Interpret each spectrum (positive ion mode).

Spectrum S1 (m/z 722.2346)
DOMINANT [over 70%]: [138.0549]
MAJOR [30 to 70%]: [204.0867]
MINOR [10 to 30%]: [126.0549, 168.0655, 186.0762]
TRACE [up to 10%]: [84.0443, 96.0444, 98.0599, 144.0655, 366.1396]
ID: The ion is C26H44NO22+. Class: Organooxygen compounds. Estimated probability 0.99. Eluted at 2.0 min.
Fragment ions: 84.0443: C4H6NO+; 96.0444: C5H6NO+; 126.0549: C6H8NO2+; 138.0549: C7H8NO2+; 144.0655: C6H10NO3+; 168.0655: C8H10NO3+; 186.0762: C8H12NO4+; 204.0867: C8H14NO5+; 366.1396: C14H24NO10+

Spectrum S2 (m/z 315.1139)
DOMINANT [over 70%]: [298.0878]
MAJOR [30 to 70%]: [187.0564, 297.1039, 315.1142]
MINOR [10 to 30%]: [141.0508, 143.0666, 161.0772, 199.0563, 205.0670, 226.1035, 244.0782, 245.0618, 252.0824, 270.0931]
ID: The ion is best explained as C14H17F2N2O4+. Eluted at 1.1 min.
Fragment ions: 141.0508: C8H7F2+ (C6H10N2O4 lost); 143.0666: C8H9F2+ (C6H8N2O4 lost); 161.0772: C8H11F2O+ (C6H6N2O3 lost); 187.0564: C9H9F2O2+ (C5H8N2O2 lost); 205.0670: C9H11F2O3+ (C5H6N2O lost); 226.1035: C12H14F2NO+ (C2H3NO3 lost); 244.0782: C11H12F2NO3+ (C3H5NO lost); 245.0618: C11H11F2O4+ (C3H6N2 lost); 252.0824: C13H12F2NO2+ (CH5NO2 lost); 270.0931: C13H14F2NO3+ (CH3NO lost); 297.1039: C14H15F2N2O3+ (H2O lost); 298.0878: C14H14F2NO4+ (NH3 lost); 315.1142: C14H17F2N2O4+ (precursor)

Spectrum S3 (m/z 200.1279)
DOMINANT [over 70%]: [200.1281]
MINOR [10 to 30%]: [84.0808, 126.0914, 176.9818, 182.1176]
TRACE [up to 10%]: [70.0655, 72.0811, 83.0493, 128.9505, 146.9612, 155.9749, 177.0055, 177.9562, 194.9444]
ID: The ion is C10H18NO3+. Estimated probability 0.98. Eluted at 0.6 min.
Fragment ions: 70.0655: C4H8N+ (C6H10O3 lost); 72.0811: C4H10N+ (C6H8O3 lost); 83.0493: C5H7O+ (C5H11NO2 lost); 84.0808: C5H10N+ (C5H8O3 lost); 126.0914: C7H12NO+ (C3H6O2 lost); 182.1176: C10H16NO2+ (H2O lost); 200.1281: C10H18NO3+ (precursor)

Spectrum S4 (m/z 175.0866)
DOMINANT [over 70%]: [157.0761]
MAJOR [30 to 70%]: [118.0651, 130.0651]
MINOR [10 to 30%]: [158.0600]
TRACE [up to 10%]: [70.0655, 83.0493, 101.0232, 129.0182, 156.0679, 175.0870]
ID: Ion C10H11N2O+, likely [M+H]+ of C10H10N2O; structure open. Estimated probability 0.99. Eluted at 5.3 min.
Ranked candidates for C10H10N2O [M+H]+: 2-amino-1-(1H-indol-3-yl)ethanone, NCC(=O)c1c[nH]c2ccccc12: 0.33; something else: 0.67
Fragment ions: 70.0655: C4H8N+ (C6H3NO lost); 118.0651: C8H8N+ (C2H3NO lost); 130.0651: C9H8N+ (CH3NO lost); 157.0761: C10H9N2+ (H2O lost); 158.0600: C10H8NO+ (NH3 lost); 175.0870: C10H11N2O+ (precursor)

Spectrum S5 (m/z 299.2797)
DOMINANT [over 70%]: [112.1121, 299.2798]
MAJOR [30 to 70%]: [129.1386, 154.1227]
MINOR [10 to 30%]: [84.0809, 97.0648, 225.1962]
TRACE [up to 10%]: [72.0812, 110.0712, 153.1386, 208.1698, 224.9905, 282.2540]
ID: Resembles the [M+H]+ spectrum of N1-acetylspermine (CC(=O)NCCCNCCCCNCCCN, m/z 245.2336); the precursor differs by +C4H6. Ion C16H35N4O+, neutral C16H34N4O. The formula is firmer than the structure. Eluted at 1.5 min.
Fragment ions: 72.0812: C4H10N+; 84.0809: C5H10N+; 112.1121: C7H14N+ (C9H21N3O lost); 129.1386: C7H17N2+ (C9H18N2O lost); 153.1386: C9H17N2+ (C7H18N2O lost); 154.1227: C9H16NO+ (C7H19N3 lost); 225.1962: C13H25N2O+ (C3H10N2 lost); 299.2798: C16H35N4O+ (precursor)

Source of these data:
Organism: Solanum lycopersicum
Instrument: Q Exactive
Study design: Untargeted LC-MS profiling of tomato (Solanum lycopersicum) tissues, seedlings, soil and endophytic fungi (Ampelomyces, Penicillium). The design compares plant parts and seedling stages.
Extract: methanol-water (1:1)
Time: 48h
Method: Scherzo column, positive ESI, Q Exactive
Material: Seedling
Project: Tomato Endophyte Positive Mode
Tags: Tomato, Endophyte
